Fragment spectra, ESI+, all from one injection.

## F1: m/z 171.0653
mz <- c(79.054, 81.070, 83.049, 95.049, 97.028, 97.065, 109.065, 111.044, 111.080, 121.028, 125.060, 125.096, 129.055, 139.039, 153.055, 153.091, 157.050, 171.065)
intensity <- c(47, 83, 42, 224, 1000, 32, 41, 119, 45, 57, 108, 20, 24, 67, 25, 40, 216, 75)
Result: Composition C8H11O4+; not identified further. Estimated probability 1.00. Eluted at 3.2 min.

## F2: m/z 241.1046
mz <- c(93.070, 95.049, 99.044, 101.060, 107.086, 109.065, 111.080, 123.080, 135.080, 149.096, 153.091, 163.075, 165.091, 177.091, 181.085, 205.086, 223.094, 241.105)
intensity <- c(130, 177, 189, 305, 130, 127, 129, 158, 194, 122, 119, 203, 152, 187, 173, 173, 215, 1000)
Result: Composition C10H18NaO5+; not identified further. This ion alone may not settle the call. Estimated probability 0.96. Eluted at 3.1 min.

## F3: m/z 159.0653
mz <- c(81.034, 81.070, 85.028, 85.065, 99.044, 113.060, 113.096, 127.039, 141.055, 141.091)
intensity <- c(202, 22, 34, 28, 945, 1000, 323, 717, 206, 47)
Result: Composition C7H11O4+; not identified further. Estimated probability 1.00. Eluted at 3.3 min.

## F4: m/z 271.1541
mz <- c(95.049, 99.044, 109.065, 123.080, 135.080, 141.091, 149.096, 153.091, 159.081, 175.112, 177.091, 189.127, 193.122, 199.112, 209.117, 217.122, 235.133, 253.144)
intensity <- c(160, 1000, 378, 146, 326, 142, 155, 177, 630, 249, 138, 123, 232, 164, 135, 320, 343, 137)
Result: Composition C14H23O5+; not identified further. Estimated probability 1.00. Eluted at 3.3 min.

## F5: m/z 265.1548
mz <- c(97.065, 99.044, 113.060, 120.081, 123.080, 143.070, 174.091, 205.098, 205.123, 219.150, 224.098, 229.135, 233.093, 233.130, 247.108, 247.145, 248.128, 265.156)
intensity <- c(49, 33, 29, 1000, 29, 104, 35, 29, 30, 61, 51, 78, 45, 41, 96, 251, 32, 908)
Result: Composition C14H21N2O3+; not identified further. Class: Carboxylic acids and derivatives. Estimated probability 1.00. Eluted at 3.1 min.

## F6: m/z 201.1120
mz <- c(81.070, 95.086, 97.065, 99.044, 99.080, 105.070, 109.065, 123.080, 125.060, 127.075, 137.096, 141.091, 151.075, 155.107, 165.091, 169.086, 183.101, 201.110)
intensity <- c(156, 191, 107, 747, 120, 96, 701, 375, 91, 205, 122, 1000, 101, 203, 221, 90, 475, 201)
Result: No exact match. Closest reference: 3-hydroxy-4-decenoic acid, CCCCCC=CC(O)CC(=O)O ([M+H-H2O]+ 169.1223), shifted by +31.9898 (+O2). That gives C10H17O4+. The formula is firmer than the structure. Eluted at 3.0 min.

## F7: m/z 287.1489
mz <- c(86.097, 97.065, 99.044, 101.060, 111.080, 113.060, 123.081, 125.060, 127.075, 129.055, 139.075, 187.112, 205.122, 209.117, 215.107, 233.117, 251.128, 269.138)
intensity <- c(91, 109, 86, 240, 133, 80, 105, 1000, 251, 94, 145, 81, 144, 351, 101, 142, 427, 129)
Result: Composition C14H23O6+; not identified further. Estimated probability 1.00. Eluted at 3.2 min.

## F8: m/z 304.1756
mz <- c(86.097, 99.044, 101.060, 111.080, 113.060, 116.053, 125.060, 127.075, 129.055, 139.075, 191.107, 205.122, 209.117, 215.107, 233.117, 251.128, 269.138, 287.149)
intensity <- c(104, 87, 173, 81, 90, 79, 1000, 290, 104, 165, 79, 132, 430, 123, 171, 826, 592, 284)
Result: Composition C14H26NO6+; not identified further. Estimated probability 1.00. Eluted at 3.2 min.

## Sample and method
Source given for the study: environmental samples
Acquired on: Q Exactive
Study design: Non-targeted metabolomics of dissolved organic matter extracted from seawater of a Patagonian fjord. Samples were taken at several stations and depths.
Preparation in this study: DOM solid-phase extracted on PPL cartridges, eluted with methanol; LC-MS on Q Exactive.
Setting: water depth 2 m
Extract: PPL solid-phase extraction, methanol
Material: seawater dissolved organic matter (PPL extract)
Data set: DOM - Patagonia Fjord
